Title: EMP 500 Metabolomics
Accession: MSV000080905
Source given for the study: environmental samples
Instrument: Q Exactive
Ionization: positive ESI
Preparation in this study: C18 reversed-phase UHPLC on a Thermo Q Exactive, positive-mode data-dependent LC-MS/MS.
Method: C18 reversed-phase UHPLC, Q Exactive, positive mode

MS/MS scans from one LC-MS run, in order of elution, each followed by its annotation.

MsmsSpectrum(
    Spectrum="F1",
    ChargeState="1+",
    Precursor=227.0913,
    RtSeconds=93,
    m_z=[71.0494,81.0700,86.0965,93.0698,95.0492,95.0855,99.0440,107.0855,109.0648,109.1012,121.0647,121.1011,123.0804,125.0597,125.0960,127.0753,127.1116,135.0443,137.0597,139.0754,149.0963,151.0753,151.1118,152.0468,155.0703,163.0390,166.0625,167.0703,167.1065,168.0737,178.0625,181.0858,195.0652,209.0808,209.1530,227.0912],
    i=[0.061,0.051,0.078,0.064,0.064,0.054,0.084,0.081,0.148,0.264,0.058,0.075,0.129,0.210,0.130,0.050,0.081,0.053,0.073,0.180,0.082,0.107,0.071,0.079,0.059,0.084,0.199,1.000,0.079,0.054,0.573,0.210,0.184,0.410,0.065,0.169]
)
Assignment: Ion formula C11H15O5+; adduct and structure open.
Peak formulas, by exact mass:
- 227.0912 C11H15O5+ precursor
- 209.0808 C11H13O4+ (loss of H2O)
- 195.0652 C10H11O4+ (loss of CH4O)
- 181.0858 C10H13O3+ (loss of CH2O2)
- 178.0625 C10H10O3+•
- 167.0703 C9H11O3+ (loss of C2H4O2)
- 166.0625 C9H10O3+•
- 163.0390 C9H7O3+ (loss of C2H8O2)
- 155.0703 C8H11O3+ (loss of C3H4O2)
- 151.0753 C9H11O2+ (loss of C2H4O3)
- 149.0963 C10H13O+ (loss of CH2O4)
- 139.0754 C8H11O2+ (loss of C3H4O3)
- 137.0597 C8H9O2+ (loss of C3H6O3)
- 135.0443 C8H7O2+ (loss of C3H8O3)
- 127.1116 C8H15O+ (loss of C3O4)
- 127.0753 C7H11O2+
- 125.0960 C8H13O+
- 125.0597 C7H9O2+
- 123.0804 C8H11O+
- 121.1011 C9H13+
- 121.0647 C8H9O+
- 109.1012 C8H13+
- 109.0648 C7H9O+
- 107.0855 C8H11+
- 99.0440 C5H7O2+
- 95.0855 C7H11+
- 95.0492 C6H7O+
- 93.0698 C7H9+
- 81.0700 C6H9+
- 71.0494 C4H7O+

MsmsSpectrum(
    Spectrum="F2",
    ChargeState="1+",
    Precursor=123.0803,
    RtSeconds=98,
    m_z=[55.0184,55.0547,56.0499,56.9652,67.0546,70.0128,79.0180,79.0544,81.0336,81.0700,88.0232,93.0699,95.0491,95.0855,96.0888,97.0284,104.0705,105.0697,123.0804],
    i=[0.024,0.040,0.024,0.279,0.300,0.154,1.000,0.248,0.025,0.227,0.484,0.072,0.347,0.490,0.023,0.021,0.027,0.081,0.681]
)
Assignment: Likely formula C8H10O ([M+H]+, ion C8H11O+).
Peak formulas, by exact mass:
- 123.0804 C8H11O+ precursor
- 105.0697 C8H9+ (loss of H2O)
- 95.0855 C7H11+ (loss of CO)
- 95.0491 C6H7O+ (loss of C2H4)
- 93.0699 C7H9+ (loss of CH2O)
- 81.0700 C6H9+ (loss of C2H2O)
- 79.0544 C6H7+ (loss of C2H4O)
- 79.0180 C5H3O+ (loss of C3H8)
- 67.0546 C5H7+ (loss of C3H4O)
- 55.0547 C4H7+ (loss of C4H4O)

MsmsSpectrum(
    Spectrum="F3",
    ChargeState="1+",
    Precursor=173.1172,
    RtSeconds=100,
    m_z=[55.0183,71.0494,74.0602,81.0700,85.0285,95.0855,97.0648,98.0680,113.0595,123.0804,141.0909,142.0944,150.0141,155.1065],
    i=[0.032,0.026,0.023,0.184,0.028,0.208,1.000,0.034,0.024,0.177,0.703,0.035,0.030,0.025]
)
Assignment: Ion formula C9H17O3+; adduct and structure open.
Peak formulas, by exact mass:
- 141.0909 C8H13O2+ (loss of CH4O)
- 123.0804 C8H11O+ (loss of CH6O2)
- 97.0648 C6H9O+ (loss of C3H8O2)
- 95.0855 C7H11+ (loss of C2H6O3)
- 81.0700 C6H9+ (loss of C3H8O3)

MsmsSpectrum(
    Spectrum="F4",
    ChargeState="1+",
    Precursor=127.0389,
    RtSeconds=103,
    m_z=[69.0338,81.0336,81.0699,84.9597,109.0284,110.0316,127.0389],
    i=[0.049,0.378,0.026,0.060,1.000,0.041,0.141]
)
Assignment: Ion formula C6H7O3+; adduct and structure open.
Peak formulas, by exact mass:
- 127.0389 C6H7O3+ precursor
- 109.0284 C6H5O2+ (loss of H2O)
- 81.0336 C5H5O+ (loss of CH2O2)
- 69.0338 C4H5O+ (loss of C2H2O2)

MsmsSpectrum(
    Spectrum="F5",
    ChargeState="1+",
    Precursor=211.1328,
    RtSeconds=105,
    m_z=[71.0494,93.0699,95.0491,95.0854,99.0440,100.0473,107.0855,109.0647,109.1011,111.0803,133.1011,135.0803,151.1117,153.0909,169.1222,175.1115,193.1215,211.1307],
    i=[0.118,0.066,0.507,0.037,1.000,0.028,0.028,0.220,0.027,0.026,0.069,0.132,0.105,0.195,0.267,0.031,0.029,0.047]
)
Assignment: Ion formula C12H19O3+; adduct and structure open.
Peak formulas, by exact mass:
- 211.1307 C12H19O3+ precursor
- 169.1222 C10H17O2+ (loss of C2H2O)
- 153.0909 C9H13O2+ (loss of C3H6O)
- 151.1117 C10H15O+ (loss of C2H4O2)
- 135.0803 C9H11O+ (loss of C3H8O2)
- 133.1011 C10H13+ (loss of C2H6O3)
- 109.0647 C7H9O+
- 99.0440 C5H7O2+
- 95.0491 C6H7O+
- 93.0699 C7H9+
- 71.0494 C4H7O+

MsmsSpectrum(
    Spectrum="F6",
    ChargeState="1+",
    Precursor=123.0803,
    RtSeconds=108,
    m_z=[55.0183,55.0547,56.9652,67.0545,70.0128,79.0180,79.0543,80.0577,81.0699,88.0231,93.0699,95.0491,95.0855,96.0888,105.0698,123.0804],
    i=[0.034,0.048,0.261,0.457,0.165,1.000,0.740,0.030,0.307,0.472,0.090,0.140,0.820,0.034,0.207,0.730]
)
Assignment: Ion formula C8H11O+; adduct and structure open.
Peak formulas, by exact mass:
- 123.0804 C8H11O+ precursor
- 105.0698 C8H9+ (loss of H2O)
- 95.0855 C7H11+ (loss of CO)
- 95.0491 C6H7O+ (loss of C2H4)
- 93.0699 C7H9+ (loss of CH2O)
- 81.0699 C6H9+ (loss of C2H2O)
- 79.0543 C6H7+ (loss of C2H4O)
- 79.0180 C5H3O+ (loss of C3H8)
- 67.0545 C5H7+ (loss of C3H4O)
- 55.0547 C4H7+ (loss of C4H4O)

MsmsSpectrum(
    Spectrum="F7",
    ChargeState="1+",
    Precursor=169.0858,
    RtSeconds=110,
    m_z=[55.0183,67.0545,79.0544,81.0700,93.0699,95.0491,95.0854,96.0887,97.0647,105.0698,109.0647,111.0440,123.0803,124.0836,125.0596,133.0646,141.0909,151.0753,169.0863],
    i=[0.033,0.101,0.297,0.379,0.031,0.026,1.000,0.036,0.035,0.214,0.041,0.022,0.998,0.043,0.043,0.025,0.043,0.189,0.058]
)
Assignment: Ion formula C9H13O3+; adduct and structure open.
Peak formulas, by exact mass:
- 169.0863 C9H13O3+ precursor
- 151.0753 C9H11O2+ (loss of H2O)
- 141.0909 C8H13O2+ (loss of CO)
- 125.0596 C7H9O2+ (loss of C2H4O)
- 123.0803 C8H11O+ (loss of CH2O2)
- 109.0647 C7H9O+ (loss of C2H4O2)
- 105.0698 C8H9+ (loss of CH2O2 + H2O)
- 95.0854 C7H11+ (loss of C2H2O3)
- 81.0700 C6H9+ (loss of C3H4O3)
- 79.0544 C6H7+ (loss of C3H6O3)
- 67.0545 C5H7+

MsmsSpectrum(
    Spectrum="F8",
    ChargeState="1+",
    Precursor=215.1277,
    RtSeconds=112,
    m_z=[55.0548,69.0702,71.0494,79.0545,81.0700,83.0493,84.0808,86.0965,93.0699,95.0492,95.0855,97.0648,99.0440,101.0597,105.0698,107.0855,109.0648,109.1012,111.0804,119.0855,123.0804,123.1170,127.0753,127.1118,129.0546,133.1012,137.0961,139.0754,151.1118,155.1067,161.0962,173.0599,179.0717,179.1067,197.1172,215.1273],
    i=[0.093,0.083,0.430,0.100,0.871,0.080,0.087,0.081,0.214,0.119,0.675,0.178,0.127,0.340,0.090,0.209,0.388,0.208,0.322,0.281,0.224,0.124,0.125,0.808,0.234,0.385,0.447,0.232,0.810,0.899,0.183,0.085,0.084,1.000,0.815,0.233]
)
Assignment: Ion formula C11H19O4+; adduct and structure open. May be an in-source fragment.
Peak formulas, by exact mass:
- 215.1273 C11H19O4+ precursor
- 197.1172 C11H17O3+ (loss of H2O)
- 179.1067 C11H15O2+ (loss of 2 H2O)
- 161.0962 C11H13O+ (loss of 3 H2O)
- 155.1067 C9H15O2+ (loss of C2H4O2)
- 151.1118 C10H15O+ (loss of CH2O2 + H2O)
- 139.0754 C8H11O2+ (loss of C3H8O2)
- 137.0961 C9H13O+ (loss of C2H6O3)
- 133.1012 C10H13+ (loss of CH6O4)
- 129.0546 C6H9O3+ (loss of C5H10O)
- 127.1118 C8H15O+ (loss of C3H4O3)
- 127.0753 C7H11O2+ (loss of C4H8O2)
- 123.1170 C9H15+ (loss of C2H4O4)
- 123.0804 C8H11O+ (loss of C3H8O3)
- 119.0855 C9H11+ (loss of C2H8O4)
- 111.0804 C7H11O+
- 109.1012 C8H13+
- 109.0648 C7H9O+
- 107.0855 C8H11+
- 105.0698 C8H9+
- 101.0597 C5H9O2+
- 99.0440 C5H7O2+
- 97.0648 C6H9O+
- 95.0855 C7H11+
- 95.0492 C6H7O+
- 93.0699 C7H9+
- 83.0493 C5H7O+
- 81.0700 C6H9+
- 79.0545 C6H7+
- 71.0494 C4H7O+
- 69.0702 C5H9+
- 55.0548 C4H7+

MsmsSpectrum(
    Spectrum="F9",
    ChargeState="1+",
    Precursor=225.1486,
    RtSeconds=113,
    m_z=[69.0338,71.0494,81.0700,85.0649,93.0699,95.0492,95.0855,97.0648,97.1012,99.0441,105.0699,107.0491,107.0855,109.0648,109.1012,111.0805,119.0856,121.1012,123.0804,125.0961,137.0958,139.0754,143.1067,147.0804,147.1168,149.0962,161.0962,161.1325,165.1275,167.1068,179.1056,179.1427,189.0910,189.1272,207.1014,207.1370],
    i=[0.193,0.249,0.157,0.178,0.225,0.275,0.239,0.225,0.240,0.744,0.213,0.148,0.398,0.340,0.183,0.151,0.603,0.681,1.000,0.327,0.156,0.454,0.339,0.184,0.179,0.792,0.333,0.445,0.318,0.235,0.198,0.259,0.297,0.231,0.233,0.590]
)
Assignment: Ion formula C13H21O3+; adduct and structure open.
Peak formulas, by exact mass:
- 207.1370 C13H19O2+ (loss of H2O)
- 189.1272 C13H17O+ (loss of 2 H2O)
- 179.1427 C12H19O+ (loss of CH2O2)
- 179.1056 C11H15O2+ (loss of C2H6O)
- 167.1068 C10H15O2+ (loss of C3H6O)
- 165.1275 C11H17O+ (loss of C2H4O2)
- 161.1325 C12H17+ (loss of CH2O2 + H2O)
- 161.0962 C11H13O+ (loss of C2H8O2)
- 149.0962 C10H13O+ (loss of C3H8O2)
- 147.1168 C11H15+ (loss of C2H6O3)
- 147.0804 C10H11O+ (loss of C3H10O2)
- 143.1067 C8H15O2+ (loss of C5H6O)
- 139.0754 C8H11O2+ (loss of C5H10O)
- 137.0958 C9H13O+ (loss of C4H8O2)
- 125.0961 C8H13O+
- 123.0804 C8H11O+
- 121.1012 C9H13+
- 119.0856 C9H11+
- 111.0805 C7H11O+
- 109.1012 C8H13+
- 109.0648 C7H9O+
- 107.0855 C8H11+
- 107.0491 C7H7O+
- 105.0699 C8H9+
- 99.0441 C5H7O2+
- 97.1012 C7H13+
- 97.0648 C6H9O+
- 95.0855 C7H11+
- 95.0492 C6H7O+
- 93.0699 C7H9+
- 85.0649 C5H9O+
- 81.0700 C6H9+
- 71.0494 C4H7O+
- 69.0338 C4H5O+

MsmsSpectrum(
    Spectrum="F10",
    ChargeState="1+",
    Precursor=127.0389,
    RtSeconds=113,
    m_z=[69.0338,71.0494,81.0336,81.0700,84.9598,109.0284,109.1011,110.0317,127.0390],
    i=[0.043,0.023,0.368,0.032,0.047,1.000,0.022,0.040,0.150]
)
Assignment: Ion formula C6H7O3+; adduct and structure open.
Peak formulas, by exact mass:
- 127.0390 C6H7O3+ precursor
- 109.0284 C6H5O2+ (loss of H2O)
- 81.0336 C5H5O+ (loss of CH2O2)
- 69.0338 C4H5O+ (loss of C2H2O2)

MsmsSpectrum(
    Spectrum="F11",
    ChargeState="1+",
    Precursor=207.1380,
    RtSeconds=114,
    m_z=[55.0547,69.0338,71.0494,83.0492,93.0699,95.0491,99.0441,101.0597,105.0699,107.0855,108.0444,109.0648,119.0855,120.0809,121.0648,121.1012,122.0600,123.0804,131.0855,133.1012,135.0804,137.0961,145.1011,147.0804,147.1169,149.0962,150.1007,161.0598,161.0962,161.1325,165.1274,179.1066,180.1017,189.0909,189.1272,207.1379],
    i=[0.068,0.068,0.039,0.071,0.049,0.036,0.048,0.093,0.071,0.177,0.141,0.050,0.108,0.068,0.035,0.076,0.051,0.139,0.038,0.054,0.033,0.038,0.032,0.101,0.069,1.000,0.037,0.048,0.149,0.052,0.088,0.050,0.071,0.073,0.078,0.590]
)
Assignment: Ion formula C13H19O2+; adduct and structure open.
Peak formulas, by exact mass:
- 207.1379 C13H19O2+ precursor
- 189.1272 C13H17O+ (loss of H2O)
- 179.1066 C11H15O2+ (loss of C2H4)
- 165.1274 C11H17O+ (loss of C2H2O)
- 161.1325 C12H17+ (loss of CH2O2)
- 161.0962 C11H13O+ (loss of C2H6O)
- 149.0962 C10H13O+ (loss of C3H6O)
- 147.1169 C11H15+ (loss of C2H4O2)
- 147.0804 C10H11O+ (loss of C3H8O)
- 133.1012 C10H13+ (loss of C3H6O2)
- 123.0804 C8H11O+ (loss of C5H8O)
- 121.1012 C9H13+ (loss of C4H6O2)
- 119.0855 C9H11+ (loss of C4H8O2)
- 109.0648 C7H9O+ (loss of C6H10O)
- 107.0855 C8H11+
- 105.0699 C8H9+
- 101.0597 C5H9O2+
- 99.0441 C5H7O2+
- 93.0699 C7H9+
- 83.0492 C5H7O+
- 69.0338 C4H5O+
- 55.0547 C4H7+

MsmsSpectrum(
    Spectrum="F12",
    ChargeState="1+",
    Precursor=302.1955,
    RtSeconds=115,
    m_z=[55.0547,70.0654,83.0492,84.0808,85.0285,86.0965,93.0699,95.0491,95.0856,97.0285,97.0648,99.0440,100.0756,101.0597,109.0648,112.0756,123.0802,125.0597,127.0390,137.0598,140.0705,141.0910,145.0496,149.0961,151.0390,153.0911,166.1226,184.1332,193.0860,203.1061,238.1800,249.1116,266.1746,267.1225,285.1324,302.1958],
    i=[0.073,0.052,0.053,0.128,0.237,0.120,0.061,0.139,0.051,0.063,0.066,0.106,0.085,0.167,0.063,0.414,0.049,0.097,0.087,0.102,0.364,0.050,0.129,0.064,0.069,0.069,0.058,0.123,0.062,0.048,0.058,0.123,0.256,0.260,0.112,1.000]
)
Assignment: [M+H]+ of CAR 8:1;O, C15H27NO5 (rule-based lipid annotation). Only the carbons, unsaturation and extra oxygens of the chain are known.
Peak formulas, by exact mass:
- 302.1958 C15H28NO5+ precursor
- 266.1746 C15H24NO3+ (loss of 2 H2O)
- 238.1800 C14H24NO2+ (loss of CH2O2 + H2O)
- 203.1061 C13H15O2+ (loss of C2H13NO3)
- 184.1332 C10H18NO2+
- 166.1226 C10H16NO+
- 153.0911 C9H13O2+
- 151.0390 C8H7O3+
- 149.0961 C10H13O+
- 145.0496 C6H9O4+
- 141.0910 C8H13O2+
- 140.0705 C7H10NO2+
- 137.0598 C8H9O2+
- 127.0390 C6H7O3+
- 125.0597 C7H9O2+
- 123.0802 C8H11O+
- 112.0756 C6H10NO+
- 109.0648 C7H9O+
- 101.0597 C5H9O2+
- 100.0756 C5H10NO+
- 99.0440 C5H7O2+
- 97.0648 C6H9O+
- 97.0285 C5H5O2+
- 95.0856 C7H11+
- 95.0491 C6H7O+
- 93.0699 C7H9+
- 86.0965 C5H12N+
- 85.0285 C4H5O2+
- 84.0808 C5H10N+
- 83.0492 C5H7O+
- 70.0654 C4H8N+
- 55.0547 C4H7+

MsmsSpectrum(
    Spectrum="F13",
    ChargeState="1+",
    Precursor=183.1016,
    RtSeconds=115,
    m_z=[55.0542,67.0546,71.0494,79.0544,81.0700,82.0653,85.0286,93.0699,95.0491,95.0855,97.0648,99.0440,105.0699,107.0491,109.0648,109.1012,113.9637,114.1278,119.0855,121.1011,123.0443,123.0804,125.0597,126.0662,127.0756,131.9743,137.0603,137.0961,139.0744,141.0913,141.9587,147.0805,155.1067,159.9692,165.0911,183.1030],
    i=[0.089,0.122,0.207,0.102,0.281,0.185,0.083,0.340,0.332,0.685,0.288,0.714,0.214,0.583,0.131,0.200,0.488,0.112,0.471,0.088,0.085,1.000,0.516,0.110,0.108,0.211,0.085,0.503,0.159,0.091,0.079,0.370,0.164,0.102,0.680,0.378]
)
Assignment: Ion formula C10H15O3+; adduct and structure open.
Peak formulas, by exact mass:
- 183.1030 C10H15O3+ precursor
- 165.0911 C10H13O2+ (loss of H2O)
- 155.1067 C9H15O2+ (loss of CO)
- 147.0805 C10H11O+ (loss of 2 H2O)
- 141.0913 C8H13O2+ (loss of C2H2O)
- 139.0744 C8H11O2+ (loss of C2H4O)
- 137.0961 C9H13O+ (loss of CH2O2)
- 137.0603 C8H9O2+ (loss of C2H6O)
- 127.0756 C7H11O2+ (loss of C3H4O)
- 125.0597 C7H9O2+ (loss of C3H6O)
- 123.0804 C8H11O+ (loss of C2H4O2)
- 123.0443 C7H7O2+ (loss of C3H8O)
- 121.1011 C9H13+ (loss of CH2O3)
- 119.0855 C9H11+ (loss of CH2O2 + H2O)
- 109.1012 C8H13+ (loss of C2H2O3)
- 109.0648 C7H9O+ (loss of C3H6O2)
- 107.0491 C7H7O+ (loss of C3H8O2)
- 105.0699 C8H9+ (loss of C2H6O3)
- 99.0440 C5H7O2+ (loss of C5H8O)
- 97.0648 C6H9O+ (loss of C4H6O2)
- 95.0855 C7H11+ (loss of C3H4O3)
- 95.0491 C6H7O+ (loss of C4H8O2)
- 93.0699 C7H9+ (loss of C3H6O3)
- 85.0286 C4H5O2+ (loss of C6H10O)
- 81.0700 C6H9+
- 79.0544 C6H7+
- 71.0494 C4H7O+
- 67.0546 C5H7+
- 55.0542 C4H7+

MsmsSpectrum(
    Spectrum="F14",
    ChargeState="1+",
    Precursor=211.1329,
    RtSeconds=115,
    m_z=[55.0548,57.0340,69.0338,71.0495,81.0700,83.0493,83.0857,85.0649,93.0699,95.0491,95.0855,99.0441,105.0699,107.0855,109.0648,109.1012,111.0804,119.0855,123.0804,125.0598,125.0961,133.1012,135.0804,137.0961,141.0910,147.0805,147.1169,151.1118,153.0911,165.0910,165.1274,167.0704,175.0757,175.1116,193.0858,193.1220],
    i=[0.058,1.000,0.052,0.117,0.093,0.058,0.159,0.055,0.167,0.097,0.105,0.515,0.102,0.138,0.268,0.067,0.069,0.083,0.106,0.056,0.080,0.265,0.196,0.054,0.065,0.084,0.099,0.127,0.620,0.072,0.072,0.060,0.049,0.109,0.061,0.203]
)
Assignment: Ion formula C12H19O3+; adduct and structure open.
Peak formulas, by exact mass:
- 193.1220 C12H17O2+ (loss of H2O)
- 175.1116 C12H15O+ (loss of 2 H2O)
- 167.0704 C9H11O3+ (loss of C3H8)
- 165.1274 C11H17O+ (loss of CH2O2)
- 165.0910 C10H13O2+ (loss of C2H6O)
- 153.0911 C9H13O2+ (loss of C3H6O)
- 151.1118 C10H15O+ (loss of C2H4O2)
- 147.1169 C11H15+ (loss of CH2O2 + H2O)
- 147.0805 C10H11O+ (loss of C2H8O2)
- 141.0910 C8H13O2+ (loss of C4H6O)
- 137.0961 C9H13O+ (loss of C3H6O2)
- 135.0804 C9H11O+ (loss of C3H8O2)
- 133.1012 C10H13+ (loss of C2H6O3)
- 125.0961 C8H13O+ (loss of C4H6O2)
- 125.0598 C7H9O2+ (loss of C5H10O)
- 123.0804 C8H11O+ (loss of C4H8O2)
- 119.0855 C9H11+ (loss of C3H8O3)
- 111.0804 C7H11O+
- 109.1012 C8H13+
- 109.0648 C7H9O+
- 107.0855 C8H11+
- 105.0699 C8H9+
- 99.0441 C5H7O2+
- 95.0855 C7H11+
- 95.0491 C6H7O+
- 93.0699 C7H9+
- 85.0649 C5H9O+
- 83.0857 C6H11+
- 83.0493 C5H7O+
- 81.0700 C6H9+
- 71.0495 C4H7O+
- 69.0338 C4H5O+
- 57.0340 C3H5O+
- 55.0548 C4H7+

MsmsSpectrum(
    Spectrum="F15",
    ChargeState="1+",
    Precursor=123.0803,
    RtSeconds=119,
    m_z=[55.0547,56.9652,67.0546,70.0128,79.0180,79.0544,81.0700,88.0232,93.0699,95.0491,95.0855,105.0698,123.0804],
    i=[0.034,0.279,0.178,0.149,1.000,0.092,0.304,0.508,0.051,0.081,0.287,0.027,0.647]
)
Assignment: Likely formula C8H10O ([M+H]+, ion C8H11O+).
Peak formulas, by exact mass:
- 123.0804 C8H11O+ precursor
- 95.0855 C7H11+ (loss of CO)
- 95.0491 C6H7O+ (loss of C2H4)
- 93.0699 C7H9+ (loss of CH2O)
- 81.0700 C6H9+ (loss of C2H2O)
- 79.0544 C6H7+ (loss of C2H4O)
- 79.0180 C5H3O+ (loss of C3H8)
- 67.0546 C5H7+ (loss of C3H4O)

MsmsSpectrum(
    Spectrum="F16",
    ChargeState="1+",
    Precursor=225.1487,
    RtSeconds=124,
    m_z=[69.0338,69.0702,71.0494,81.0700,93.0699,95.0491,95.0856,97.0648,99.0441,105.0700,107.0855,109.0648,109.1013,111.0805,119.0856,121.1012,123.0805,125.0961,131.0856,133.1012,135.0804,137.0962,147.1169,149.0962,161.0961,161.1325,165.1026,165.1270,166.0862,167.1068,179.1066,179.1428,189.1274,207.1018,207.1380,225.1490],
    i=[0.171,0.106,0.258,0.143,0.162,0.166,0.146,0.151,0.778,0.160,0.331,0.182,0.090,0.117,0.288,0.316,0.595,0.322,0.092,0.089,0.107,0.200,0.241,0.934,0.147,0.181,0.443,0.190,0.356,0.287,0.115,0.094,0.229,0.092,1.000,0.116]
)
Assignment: Likely formula C13H20O3 ([M+H]+, ion C13H21O3+).
Peak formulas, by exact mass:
- 225.1490 C13H21O3+ precursor
- 207.1380 C13H19O2+ (loss of H2O)
- 189.1274 C13H17O+ (loss of 2 H2O)
- 179.1428 C12H19O+ (loss of CH2O2)
- 179.1066 C11H15O2+ (loss of C2H6O)
- 167.1068 C10H15O2+ (loss of C3H6O)
- 165.1270 C11H17O+ (loss of C2H4O2)
- 161.1325 C12H17+ (loss of CH2O2 + H2O)
- 161.0961 C11H13O+ (loss of C2H8O2)
- 149.0962 C10H13O+ (loss of C3H8O2)
- 147.1169 C11H15+ (loss of C2H6O3)
- 137.0962 C9H13O+ (loss of C4H8O2)
- 135.0804 C9H11O+ (loss of C4H10O2)
- 133.1012 C10H13+ (loss of C3H8O3)
- 131.0856 C10H11+ (loss of C3H10O3)
- 125.0961 C8H13O+
- 123.0805 C8H11O+
- 121.1012 C9H13+
- 119.0856 C9H11+
- 111.0805 C7H11O+
- 109.1013 C8H13+
- 109.0648 C7H9O+
- 107.0855 C8H11+
- 105.0700 C8H9+
- 99.0441 C5H7O2+
- 97.0648 C6H9O+
- 95.0856 C7H11+
- 95.0491 C6H7O+
- 93.0699 C7H9+
- 81.0700 C6H9+
- 71.0494 C4H7O+
- 69.0702 C5H9+
- 69.0338 C4H5O+

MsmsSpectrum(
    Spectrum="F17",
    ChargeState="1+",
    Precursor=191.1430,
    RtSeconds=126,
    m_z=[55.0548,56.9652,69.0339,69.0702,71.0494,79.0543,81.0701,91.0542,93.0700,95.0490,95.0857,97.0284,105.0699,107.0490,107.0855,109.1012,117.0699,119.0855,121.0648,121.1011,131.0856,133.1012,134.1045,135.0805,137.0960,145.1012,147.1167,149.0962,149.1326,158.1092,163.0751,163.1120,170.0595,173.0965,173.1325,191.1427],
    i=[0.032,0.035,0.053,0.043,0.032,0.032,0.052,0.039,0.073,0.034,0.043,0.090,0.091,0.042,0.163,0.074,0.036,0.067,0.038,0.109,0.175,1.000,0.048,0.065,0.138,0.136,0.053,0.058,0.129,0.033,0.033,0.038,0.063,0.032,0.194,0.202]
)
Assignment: Ion formula C13H19O+; adduct and structure open.
Peak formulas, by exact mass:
- 191.1427 C13H19O+ precursor
- 173.1325 C13H17+ (loss of H2O)
- 149.1326 C11H17+ (loss of C2H2O)
- 149.0962 C10H13O+ (loss of C3H6)
- 147.1167 C11H15+ (loss of C2H4O)
- 145.1012 C11H13+ (loss of C2H6O)
- 137.0960 C9H13O+ (loss of C4H6)
- 135.0805 C9H11O+ (loss of C4H8)
- 133.1012 C10H13+ (loss of C3H6O)
- 131.0856 C10H11+ (loss of C3H8O)
- 121.1011 C9H13+ (loss of C4H6O)
- 119.0855 C9H11+ (loss of C4H8O)
- 109.1012 C8H13+ (loss of C5H6O)
- 107.0855 C8H11+ (loss of C5H8O)
- 107.0490 C7H7O+ (loss of C6H12)
- 105.0699 C8H9+ (loss of C5H10O)
- 95.0857 C7H11+ (loss of C6H8O)
- 93.0700 C7H9+ (loss of C6H10O)
- 81.0701 C6H9+
- 69.0702 C5H9+
- 69.0339 C4H5O+

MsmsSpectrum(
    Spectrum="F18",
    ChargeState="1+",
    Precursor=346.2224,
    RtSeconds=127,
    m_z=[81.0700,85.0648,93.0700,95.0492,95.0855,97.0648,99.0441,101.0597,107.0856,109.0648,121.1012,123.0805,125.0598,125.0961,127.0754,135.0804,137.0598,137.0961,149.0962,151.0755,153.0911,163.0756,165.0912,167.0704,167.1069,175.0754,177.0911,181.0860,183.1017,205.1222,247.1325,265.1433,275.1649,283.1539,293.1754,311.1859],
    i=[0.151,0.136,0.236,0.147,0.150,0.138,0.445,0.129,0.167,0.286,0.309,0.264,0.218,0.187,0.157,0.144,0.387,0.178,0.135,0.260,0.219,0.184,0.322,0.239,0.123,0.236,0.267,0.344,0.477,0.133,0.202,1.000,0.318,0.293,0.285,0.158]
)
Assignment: Likely formula C17H28O6 ([M+NH4]+, ion C17H32NO6+).
Peak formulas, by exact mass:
- 311.1859 C17H27O5+ (loss of H2O + NH3)
- 293.1754 C17H25O4+ (loss of 2 H2O + NH3)
- 283.1539 C15H23O5+ (loss of C2H9NO)
- 275.1649 C17H23O3+ (loss of H9NO3)
- 265.1433 C15H21O4+ (loss of C2H11NO2)
- 247.1325 C15H19O3+ (loss of C2H13NO3)
- 183.1017 C10H15O3+
- 181.0860 C10H13O3+
- 177.0911 C11H13O2+
- 175.0754 C11H11O2+
- 167.1069 C10H15O2+
- 167.0704 C9H11O3+
- 165.0912 C10H13O2+
- 163.0756 C10H11O2+
- 153.0911 C9H13O2+
- 151.0755 C9H11O2+
- 149.0962 C10H13O+
- 137.0961 C9H13O+
- 137.0598 C8H9O2+
- 135.0804 C9H11O+
- 127.0754 C7H11O2+
- 125.0961 C8H13O+
- 125.0598 C7H9O2+
- 123.0805 C8H11O+
- 121.1012 C9H13+
- 109.0648 C7H9O+
- 107.0856 C8H11+
- 101.0597 C5H9O2+
- 99.0441 C5H7O2+
- 97.0648 C6H9O+
- 95.0855 C7H11+
- 95.0492 C6H7O+
- 93.0700 C7H9+
- 85.0648 C5H9O+
- 81.0700 C6H9+
